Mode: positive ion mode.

MsmsSpectrum(id="S1", precursor_mz=184.0970, z="1+", productMz=[67.0544, 79.0543, 81.0699, 83.0492, 84.9597, 93.0700, 95.0855, 97.0648, 102.9703, 107.0491, 111.0441, 113.9637, 114.9653, 120.9809, 121.0648, 121.1012, 123.0440, 123.0805, 123.1168, 125.0598, 131.9743, 139.0754, 141.0546, 142.0493, 142.0863, 143.9969, 149.0961, 153.0546, 157.0860, 160.9717, 162.0074, 165.0912, 166.0856, 167.0703, 167.1067, 184.0968], rel=[59, 43, 164, 37, 258, 60, 33, 57, 66, 32, 30, 70, 36, 37, 46, 183, 54, 32, 55, 281, 46, 359, 89, 37, 40, 99, 40, 70, 50, 36, 53, 54, 84, 222, 121, 999], label=["C5H7+", "C6H7+", "C6H9+", "C5H7O+", "", "C7H9+ (C2H5NO3 lost)", "C7H11+ (C2H3NO3 lost)", "C6H9O+ (C3H5NO2 lost)", "", "C7H7O+ (C2H7NO2 lost)", "C6H7O2+ (C3H7NO lost)", "", "", "", "C8H9O+ (CH5NO2 lost)", "", "C7H7O2+ (C2H7NO lost)", "C8H11O+ (CH3NO2 lost)", "", "C7H9O2+ (C2H5NO lost)", "", "C8H11O2+ (CH3NO lost)", "C7H9O3+ (C2H5N lost)", "C6H8NO3+ (C3H6 lost)", "C7H12NO2+ (C2H2O lost)", "", "", "C8H9O3+ (CH5N lost)", "C8H13O3+ (HCN lost)", "", "", "", "C9H12NO2+ (H2O lost)", "C9H11O3+ (NH3 lost)", "", "C9H14NO3+ precursor"])
ID: Likely formula C9H13NO3 ([M+H]+, ion C9H14NO3+). Confidence 0.90. Elutes at 1.9 min.
Candidates for C9H13NO3 [M+H]+, with the chance of each: 3-Aipta, CC(=O)C1=C(O)C(C(C)C)NC1=O 0.19; other 0.81

MsmsSpectrum(id="S2", precursor_mz=430.2952, z="1+", productMz=[161.1327, 170.1176, 182.1176, 196.1331, 214.1075, 215.1120, 216.1232, 340.2274, 358.2392, 394.2755, 408.0103, 412.2840, 413.2881, 430.2957], rel=[107, 285, 226, 40, 999, 80, 156, 127, 123, 173, 47, 691, 118, 255], label=["C12H17+", "C9H16NO2+", "C10H16NO2+", "C11H18NO2+", "C10H16NO4+", "", "", "C22H30NO2+ (C4H10O2 lost)", "", "C26H36NO2+ (2 H2O lost)", "", "C26H38NO3+ (H2O lost)", "", "C26H40NO4+ precursor"])
ID: [M+H]+ of C26H39NO4; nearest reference CCC(C)c1c(O)c(C(=O)C2C3C(C)CC(C)CC3C=CC2C2(C)OC2C)c(O)n1C, or a close isomer. Elutes at 2.0 min.

MsmsSpectrum(id="S3", precursor_mz=209.0809, z="1+", productMz=[55.0182, 83.0491, 84.9597, 85.0284, 93.0700, 95.0855, 102.9702, 107.0103, 107.0853, 120.0808, 121.0649, 121.1011, 124.0734, 125.0596, 125.9859, 131.0858, 135.0803, 143.9967, 144.9608, 149.0597, 149.0961, 151.0390, 152.0427, 157.9927, 163.0753, 163.1116, 164.0700, 167.0702, 167.9770, 168.0633, 177.0546, 182.0813, 185.9876, 191.0702, 191.1058, 209.0803], rel=[80, 51, 441, 102, 51, 58, 106, 90, 54, 69, 113, 50, 155, 80, 48, 53, 45, 207, 65, 226, 77, 999, 44, 126, 124, 58, 60, 716, 288, 80, 102, 125, 374, 541, 83, 716], label=["C3H3O+", "C5H7O+", "", "C4H5O2+", "C7H9+", "C7H11+", "", "", "C8H11+", "", "C8H9O+ (C3H4O3 lost)", "C9H13+ (C2O4 lost)", "", "C7H9O2+ (C4H4O2 lost)", "", "C10H11+ (CH2O4 lost)", "C9H11O+ (C2H2O3 lost)", "", "", "C9H9O2+ (C2H4O2 lost)", "", "C8H7O3+ (C3H6O lost)", "", "", "C10H11O2+ (CH2O2 lost)", "", "", "C9H11O3+ (C2H2O lost)", "", "", "C10H9O3+ (CH4O lost)", "", "", "C11H11O3+ (H2O lost)", "", "C11H13O4+ precursor"])
ID: Likely formula C11H12O4 ([M+H]+, ion C11H13O4+). Confidence 0.91. Elutes at 1.8 min.

MsmsSpectrum(id="S4", precursor_mz=127.0391, z="1+", productMz=[53.0390, 55.0182, 55.0546, 57.0338, 67.0543, 71.0492, 80.0495, 81.0336, 81.0699, 82.0651, 83.0491, 84.9597, 85.0284, 85.0509, 85.0648, 99.0441, 100.0756, 108.0444, 109.0285, 109.0648, 110.0316, 110.0600, 127.0390], rel=[18, 14, 8, 6, 7, 23, 8, 111, 29, 34, 7, 13, 10, 8, 6, 19, 11, 8, 140, 11, 7, 9, 999], label=["C4H5+ (C2H2O3 lost)", "C3H3O+ (C3H4O2 lost)", "C4H7+ (C2O3 lost)", "C3H5O+ (C3H2O2 lost)", "", "C4H7O+ (C2O2 lost)", "", "C5H5O+ (CH2O2 lost)", "", "", "C5H7O+ (CO2 lost)", "", "C4H5O2+ (C2H2O lost)", "", "", "C5H7O2+ (CO lost)", "", "", "C6H5O2+ (H2O lost)", "", "", "", "C6H7O3+ precursor"])
ID: Ion formula C6H7O3+; adduct and structure open. Confidence 1.00. Elutes at 2.0 min.

MsmsSpectrum(id="S5", precursor_mz=281.2477, z="1+", productMz=[55.0546, 57.0702, 67.0544, 69.0700, 71.0856, 81.0700, 83.0855, 93.0700, 95.0856, 97.0647, 97.1012, 105.0700, 107.0857, 109.1013, 111.0804, 111.1169, 119.0857, 121.1013, 123.1168, 125.1325, 133.1014, 135.1170, 137.0962, 147.1168, 149.1327, 151.1123, 161.1324, 163.1483, 165.1276, 175.1482, 221.2256, 245.0810, 245.2264, 258.0916, 263.2369, 272.0801], rel=[287, 358, 291, 998, 244, 649, 909, 222, 680, 136, 999, 172, 279, 499, 128, 478, 223, 209, 257, 219, 333, 238, 131, 299, 276, 191, 290, 239, 193, 247, 173, 139, 797, 433, 634, 412], label=["C4H7+", "C4H9+", "C5H7+", "C5H9+", "C5H11+", "C6H9+", "C6H11+", "C7H9+", "C7H11+", "C6H9O+", "C7H13+", "C8H9+", "C8H11+", "C8H13+", "C7H11O+", "C8H15+", "C9H11+", "C9H13+", "C9H15+", "C9H17+", "C10H13+", "C10H15+", "C9H13O+", "C11H15+", "C11H17+", "C10H15O+", "", "C12H19+", "C11H17O+", "", "C16H29+ (C2H4O2 lost)", "", "C18H29+ (2 H2O lost)", "", "C18H31O+ (H2O lost)", ""])
ID: Ion formula C18H33O2+; adduct and structure open. Class: Fatty Acyls. Confidence 1.00. Elutes at 1.9 min.

MsmsSpectrum(id="S6", precursor_mz=201.1122, z="1+", productMz=[57.0702, 67.0544, 69.0700, 79.0543, 81.0699, 91.0542, 93.0699, 95.0856, 97.0285, 97.0648, 109.0649, 109.1013, 113.9638, 115.9794, 119.0856, 121.0649, 121.1012, 123.0441, 123.0805, 131.9744, 137.0963, 147.0805, 148.0518, 149.9849, 154.0947, 155.0963, 155.1071, 155.9747, 157.0585, 158.0530, 159.9695, 165.0911, 166.0943, 177.9801, 183.1020, 201.1121], rel=[81, 78, 43, 317, 99, 64, 286, 110, 43, 55, 47, 196, 45, 52, 259, 99, 229, 108, 74, 163, 334, 260, 68, 104, 65, 45, 58, 47, 163, 131, 121, 999, 67, 115, 634, 652], label=["C4H9+", "C5H7+", "C5H9+", "C6H7+", "C6H9+", "C7H7+", "C7H9+", "C7H11+", "C5H5O2+", "C6H9O+", "C7H9O+ (C3H8O3 lost)", "C8H13+ (C2H4O4 lost)", "", "", "C9H11+ (CH6O4 lost)", "C8H9O+ (C2H8O3 lost)", "C9H13+ (CH4O4 lost)", "C7H7O2+ (C3H10O2 lost)", "C8H11O+ (C2H6O3 lost)", "", "C9H13O+ (CH2O2 + H2O lost)", "C10H11O+ (3 H2O lost)", "", "", "", "", "C9H15O2+ (CH2O2 lost)", "", "", "", "", "C10H13O2+ (2 H2O lost)", "", "", "C10H15O3+ (H2O lost)", "C10H17O4+ precursor"])
ID: Ion formula C10H17O4+; adduct and structure open. Confidence 1.00. Elutes at 1.9 min.

MsmsSpectrum(id="S7", precursor_mz=430.2950, z="1+", productMz=[161.1327, 170.1175, 182.1178, 196.0977, 196.1333, 214.1076, 215.1106, 216.1233, 243.1754, 316.2256, 340.2276, 358.2371, 394.2736, 408.0051, 412.2847, 413.2870, 430.2953], rel=[44, 294, 229, 80, 87, 999, 42, 87, 47, 45, 80, 209, 173, 48, 851, 144, 314], label=["C12H17+", "C9H16NO2+", "C10H16NO2+", "C10H14NO3+", "C11H18NO2+", "C10H16NO4+", "", "", "C17H23O+", "", "C22H30NO2+ (C4H10O2 lost)", "C22H32NO3+ (C4H8O lost)", "C26H36NO2+ (2 H2O lost)", "", "C26H38NO3+ (H2O lost)", "", "C26H40NO4+ precursor"])
ID: C26H39NO4, [M+H]+: C(C)(CC)c1c(O)c(C(=O)C2C3C(C)CC(C)CC3C=CC2C2(C)OC2C)c(O)n1C or an isomer (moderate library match). Elutes at 1.8 min.

MsmsSpectrum(id="S8", precursor_mz=152.0707, z="1+", productMz=[67.0544, 70.9419, 79.0543, 81.0699, 83.0492, 87.0041, 88.0043, 88.0231, 89.0597, 93.0699, 97.0096, 97.0284, 107.0491, 107.0856, 108.0388, 110.0601, 111.0441, 111.0804, 111.9684, 123.0805, 125.0233, 125.0598, 125.0962, 129.9790, 135.0443, 135.0805, 152.0706], rel=[78, 48, 92, 54, 90, 94, 80, 151, 46, 74, 61, 66, 66, 150, 42, 999, 326, 56, 162, 66, 52, 149, 45, 109, 49, 82, 239], label=["C5H7+ (C3H3NO2 lost)", "", "C6H7+ (C2H3NO2 lost)", "C6H9+ (C2HNO2 lost)", "C5H7O+ (C3H3NO lost)", "", "", "", "", "C7H9+ (CHNO2 lost)", "", "C5H5O2+ (C3H5N lost)", "C7H7O+ (CH3NO lost)", "", "", "C6H8NO+ (C2H2O lost)", "C6H7O2+ (C2H3N lost)", "", "", "", "", "C7H9O2+ (HCN lost)", "", "", "C8H7O2+ (NH3 lost)", "", "C8H10NO2+ precursor"])
ID: Ion formula C8H10NO2+; adduct and structure open. Confidence 1.00. Elutes at 1.9 min.

MsmsSpectrum(id="S9", precursor_mz=255.2322, z="1+", productMz=[55.0547, 57.0702, 67.0544, 69.0700, 71.0856, 81.0701, 83.0856, 84.9597, 85.0651, 85.1011, 93.0701, 95.0855, 97.0649, 97.1011, 107.0854, 109.1014, 111.0806, 111.1169, 121.1011, 123.1169, 125.0961, 135.1169, 139.1117, 149.1327, 153.1272, 163.1478, 172.0969, 195.1381, 204.9335, 214.1071, 219.2103, 232.9292, 237.1852, 237.2203, 250.9402, 255.2311], rel=[246, 999, 196, 580, 575, 509, 659, 231, 216, 385, 351, 500, 296, 515, 381, 525, 186, 174, 456, 243, 240, 432, 207, 468, 111, 212, 180, 704, 208, 241, 544, 430, 280, 326, 284, 167], label=["C4H7+", "C4H9+", "C5H7+", "C5H9+", "C5H11+", "C6H9+", "C6H11+", "", "C5H9O+", "C6H13+", "C7H9+", "C7H11+", "C6H9O+", "C7H13+", "C8H11+", "C8H13+", "C7H11O+", "C8H15+", "C9H13+", "C9H15+", "C8H13O+", "C10H15+", "C9H15O+", "", "C10H17O+", "", "", "", "", "", "C16H27+ (2 H2O lost)", "", "", "", "", "C16H31O2+ precursor"])
ID: Ion formula C16H31O2+; adduct and structure open. Class: Fatty Acyls. Confidence 1.00. Elutes at 1.9 min.

MsmsSpectrum(id="S10", precursor_mz=222.1123, z="1+", productMz=[58.0655, 67.0545, 73.0286, 81.0700, 89.0600, 91.0542, 93.0700, 95.0494, 95.0856, 105.0700, 109.1014, 111.0441, 111.9683, 119.0493, 133.1015, 135.0443, 135.0804, 145.0650, 149.0235, 149.0595, 157.9737, 161.1324, 163.0389, 163.0751, 175.0755, 176.9813, 177.0543, 177.0910, 178.1228, 181.0857, 194.1175, 199.9970, 204.0655, 205.0861, 205.1228, 222.1125], rel=[294, 38, 59, 48, 29, 73, 33, 35, 40, 35, 32, 60, 32, 304, 29, 91, 41, 36, 174, 43, 44, 29, 107, 44, 30, 51, 29, 36, 334, 163, 34, 77, 32, 99, 31, 999], label=["", "C5H7+", "C3H5O2+", "C6H9+", "", "C7H7+", "C7H9+", "C6H7O+", "C7H11+", "C8H9+", "C8H13+", "C6H7O2+", "", "C8H7O+", "C10H13+ (C2H3NO3 lost)", "C8H7O2+ (C4H9NO lost)", "C9H11O+ (C3H5NO2 lost)", "C10H9O+ (C2H7NO2 lost)", "C8H5O3+ (C4H11N lost)", "C9H9O2+ (C3H7NO lost)", "", "", "C9H7O3+ (C3H9N lost)", "C10H11O2+ (C2H5NO lost)", "C11H11O2+ (CH5NO lost)", "", "C10H9O3+ (C2H7N lost)", "C11H13O2+ (CH3NO lost)", "C11H16NO+ (CO2 lost)", "C10H13O3+ (C2H3N lost)", "C11H16NO2+ (CO lost)", "", "", "C12H13O3+ (NH3 lost)", "", "C12H16NO3+ precursor"])
ID: Ion formula C12H16NO3+; adduct and structure open. Confidence 1.00. Elutes at 1.9 min.

MsmsSpectrum(id="S11", precursor_mz=127.0390, z="1+", productMz=[53.0390, 55.0182, 55.0546, 57.0338, 67.0543, 71.0492, 80.0498, 81.0336, 81.0700, 82.0652, 83.0492, 84.9597, 85.0284, 85.0510, 85.0647, 99.0442, 100.0757, 108.0444, 109.0285, 109.0647, 110.0318, 110.0601, 127.0391], rel=[17, 13, 6, 7, 7, 25, 7, 114, 26, 28, 7, 10, 13, 7, 9, 17, 13, 6, 136, 10, 8, 11, 999], label=["C4H5+ (C2H2O3 lost)", "C3H3O+ (C3H4O2 lost)", "C4H7+ (C2O3 lost)", "C3H5O+ (C3H2O2 lost)", "", "C4H7O+ (C2O2 lost)", "", "C5H5O+ (CH2O2 lost)", "", "", "C5H7O+ (CO2 lost)", "", "C4H5O2+ (C2H2O lost)", "", "", "C5H7O2+ (CO lost)", "", "", "C6H5O2+ (H2O lost)", "", "", "", "C6H7O3+ precursor"])
ID: Ion formula C6H7O3+; adduct and structure open. Confidence 1.00. Elutes at 1.8 min.

MsmsSpectrum(id="S12", precursor_mz=263.2369, z="1+", productMz=[57.0702, 67.0543, 69.0699, 71.0856, 81.0699, 83.0855, 91.0543, 93.0698, 95.0856, 105.0703, 107.0854, 109.1012, 119.0857, 121.1012, 123.1171, 133.1013, 135.1171, 137.1321, 147.1172, 149.1328, 161.1329, 163.1481, 165.1638, 175.1479, 189.0910, 189.1639, 203.1070, 217.0210, 217.0518, 217.0860, 219.0657, 223.0942, 245.0806, 245.2264, 246.2299, 263.2370], rel=[114, 255, 86, 85, 429, 74, 68, 97, 433, 119, 107, 377, 146, 203, 193, 186, 175, 64, 163, 128, 119, 91, 76, 85, 108, 63, 74, 42, 127, 326, 157, 252, 451, 558, 41, 999], label=["C4H9+", "C5H7+", "C5H9+", "C5H11+", "C6H9+", "C6H11+", "C7H7+", "C7H9+", "C7H11+", "C8H9+", "C8H11+", "C8H13+", "C9H11+", "C9H13+", "C9H15+", "C10H13+", "C10H15+", "C10H17+", "C11H15+", "C11H17+", "C12H17+", "C12H19+", "C12H21+ (C6H10O lost)", "C13H19+ (C5H12O lost)", "", "C14H21+ (C4H10O lost)", "", "", "", "", "", "", "", "C18H29+ (H2O lost)", "", "C18H31O+ precursor"])
ID: Ion formula C18H31O+; adduct and structure open. Confidence 1.00. Elutes at 1.8 min.

MsmsSpectrum(id="S13", precursor_mz=152.0707, z="1+", productMz=[67.0544, 70.9420, 79.0543, 81.0699, 83.0491, 87.0041, 88.0043, 88.0232, 89.0598, 93.0699, 97.0096, 97.0285, 105.0700, 107.0492, 107.0856, 108.0388, 109.0649, 110.0601, 111.0441, 111.0803, 111.9684, 123.0805, 125.0234, 125.0598, 125.0960, 129.9790, 135.0443, 135.0805, 152.0706], rel=[85, 49, 87, 56, 95, 90, 74, 150, 51, 76, 56, 69, 41, 61, 148, 40, 40, 999, 313, 53, 159, 57, 50, 172, 44, 115, 48, 92, 231], label=["C5H7+ (C3H3NO2 lost)", "", "C6H7+ (C2H3NO2 lost)", "C6H9+ (C2HNO2 lost)", "C5H7O+ (C3H3NO lost)", "", "", "", "", "C7H9+ (CHNO2 lost)", "", "C5H5O2+ (C3H5N lost)", "", "C7H7O+ (CH3NO lost)", "", "", "C7H9O+ (HNCO lost)", "C6H8NO+ (C2H2O lost)", "C6H7O2+ (C2H3N lost)", "", "", "", "", "C7H9O2+ (HCN lost)", "", "", "C8H7O2+ (NH3 lost)", "", "C8H10NO2+ precursor"])
ID: Ion formula C8H10NO2+; adduct and structure open. Confidence 1.00. Elutes at 1.8 min.

MsmsSpectrum(id="S14", precursor_mz=243.1230, z="1+", productMz=[55.0546, 57.0701, 67.0544, 69.0337, 69.0702, 71.0492, 71.0857, 81.0700, 83.0856, 85.0649, 85.1014, 93.0700, 95.0855, 97.1009, 99.0437, 99.0805, 102.0915, 105.0701, 107.0858, 109.1014, 113.0596, 119.0855, 121.1013, 123.0806, 123.1169, 133.1013, 161.1329, 165.0910, 179.1067, 183.1018, 189.1635, 196.9328, 207.1016, 207.1379, 215.0706, 219.9488], rel=[132, 279, 159, 159, 178, 140, 159, 509, 286, 189, 116, 136, 850, 134, 165, 141, 620, 136, 104, 471, 999, 171, 132, 321, 374, 176, 135, 343, 160, 170, 136, 154, 298, 135, 118, 403], label=["C4H7+", "C4H9+", "C5H7+", "C4H5O+", "C5H9+", "C4H7O+", "C5H11+", "C6H9+", "C6H11+", "C5H9O+", "C6H13+", "C7H9+", "C7H11+", "C7H13+", "C5H7O2+", "C6H11O+", "", "C8H9+", "C8H11+", "C8H13+", "C6H9O2+", "C9H11+", "C9H13+", "C8H11O+", "C9H15+", "C10H13+", "", "C10H13O2+ (C2H6O3 lost)", "C11H15O2+ (CH2O2 + H2O lost)", "C10H15O3+ (C2H4O2 lost)", "", "", "C12H15O3+ (2 H2O lost)", "", "", ""])
ID: Ion formula C12H19O5+; adduct and structure open. This ion alone may not settle the call. Confidence 0.97. Elutes at 2.0 min.

MsmsSpectrum(id="S15", precursor_mz=371.3155, z="1+", productMz=[55.0545, 57.0702, 71.0856, 73.0284, 97.1013, 101.0598, 111.0441, 129.0547, 147.0653], rel=[69, 168, 245, 76, 64, 370, 360, 676, 999], label=["C4H7+", "C4H9+ (*CCCC)", "C5H11+", "", "", "C5H9O2+", "C6H7O2+", "C6H9O3+", "C6H11O4+"])
ID: Level 2: Di(2-ethylhexyl) adipate | C22H42O4 | [M+H]+ | CCCCC(CC)COC(=O)CCCCC(=O)OCC(CC)CCCC Stereochemistry is not determined. Compound class: Fatty Acyls. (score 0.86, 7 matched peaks). Elutes at 1.9 min.

MsmsSpectrum(id="S16", precursor_mz=235.0965, z="1+", productMz=[119.0856, 129.0699, 131.0859, 133.1014, 147.1171, 157.1014, 159.1168, 161.0962, 174.0677, 175.0755, 175.1118, 179.1066, 185.0599, 188.9247, 189.0912, 189.1273, 191.0704, 193.0490, 193.1206, 193.9304, 203.1066, 207.0651, 211.9412, 217.0499, 217.0859, 218.0894, 235.0965], rel=[35, 39, 33, 34, 37, 44, 52, 141, 68, 227, 71, 50, 100, 30, 249, 56, 423, 37, 32, 67, 35, 55, 96, 47, 757, 54, 999], label=["C9H11+", "C10H9+", "C10H11+", "C10H13+", "C11H15+ (C2O4 lost)", "C12H13+ (CH2O4 lost)", "", "C11H13O+ (C2H2O3 lost)", "", "C11H11O2+ (C2H4O2 lost)", "", "C11H15O2+ (C2O2 lost)", "C12H9O2+ (CH6O2 lost)", "", "C12H13O2+ (CH2O2 lost)", "", "C11H11O3+ (C2H4O lost)", "C10H9O4+ (C3H6 lost)", "", "", "", "C11H11O4+ (C2H4 lost)", "", "", "C13H13O3+ (H2O lost)", "", "C13H15O4+ precursor"])
ID: Likely formula C13H14O4 ([M+H]+, ion C13H15O4+). Confidence 0.83. Elutes at 1.9 min.

MsmsSpectrum(id="S17", precursor_mz=263.2369, z="1+", productMz=[57.0702, 67.0544, 69.0700, 81.0700, 83.0855, 91.0543, 93.0700, 95.0856, 105.0699, 107.0856, 109.1013, 119.0856, 121.1013, 123.0805, 123.1169, 133.1012, 135.1171, 137.1328, 147.1169, 149.1323, 161.1328, 163.1483, 165.1632, 175.1484, 189.0910, 189.1640, 203.0700, 217.0493, 217.0860, 219.0662, 219.1011, 219.1750, 223.0945, 245.0807, 245.2264, 263.2372], rel=[138, 180, 93, 406, 125, 64, 131, 445, 36, 127, 283, 92, 170, 62, 167, 170, 118, 92, 161, 118, 139, 106, 114, 86, 107, 79, 38, 101, 300, 157, 38, 35, 209, 370, 511, 999], label=["C4H9+", "C5H7+", "C5H9+", "C6H9+", "C6H11+", "C7H7+", "C7H9+", "C7H11+", "C8H9+", "C8H11+", "C8H13+", "C9H11+", "C9H13+", "C8H11O+", "C9H15+", "C10H13+", "C10H15+", "C10H17+", "C11H15+", "C11H17+", "C12H17+", "C12H19+", "C12H21+ (C6H10O lost)", "C13H19+ (C5H12O lost)", "", "C14H21+ (C4H10O lost)", "", "", "", "", "", "C15H23O+ (C3H8 lost)", "", "", "C18H29+ (H2O lost)", "C18H31O+ precursor"])
ID: Ion formula C18H31O+; adduct and structure open. Confidence 1.00. Elutes at 2.0 min.

MsmsSpectrum(id="S18", precursor_mz=293.1021, z="1+", productMz=[201.0910, 213.0911, 229.0862, 231.1018, 239.0703, 257.0810, 258.0844, 270.0426, 275.0916, 288.0528, 293.1023], rel=[58, 43, 211, 41, 53, 999, 76, 42, 336, 46, 57], label=["", "C14H13O2+ (CH4O4 lost)", "C14H13O3+ (CH2O2 + H2O lost)", "C14H15O3+ (CH2O3 lost)", "C15H11O3+ (3 H2O lost)", "C15H13O4+ (2 H2O lost)", "", "", "C15H15O5+ (H2O lost)", "", "C15H17O6+ precursor"])
ID: Level 2: Altenuene | C15H16O6 | [M+H]+ | COc1cc(O)c2c(c1)C1=CC(O)C(O)CC1(C)OC2=O Regioisomers cannot be ruled out by MS2. Compound class: Organoheterocyclic compounds / Benzopyrans. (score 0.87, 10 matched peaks). Elutes at 1.8 min.

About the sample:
Sample origin: Alternaria
Acquired on: Q Exactive
Preparation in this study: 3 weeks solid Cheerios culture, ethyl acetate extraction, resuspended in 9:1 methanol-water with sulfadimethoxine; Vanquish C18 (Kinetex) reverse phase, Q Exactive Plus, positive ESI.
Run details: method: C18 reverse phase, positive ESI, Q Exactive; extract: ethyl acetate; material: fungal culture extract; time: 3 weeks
Data set: Chemical and Genetic Fungal Diversity
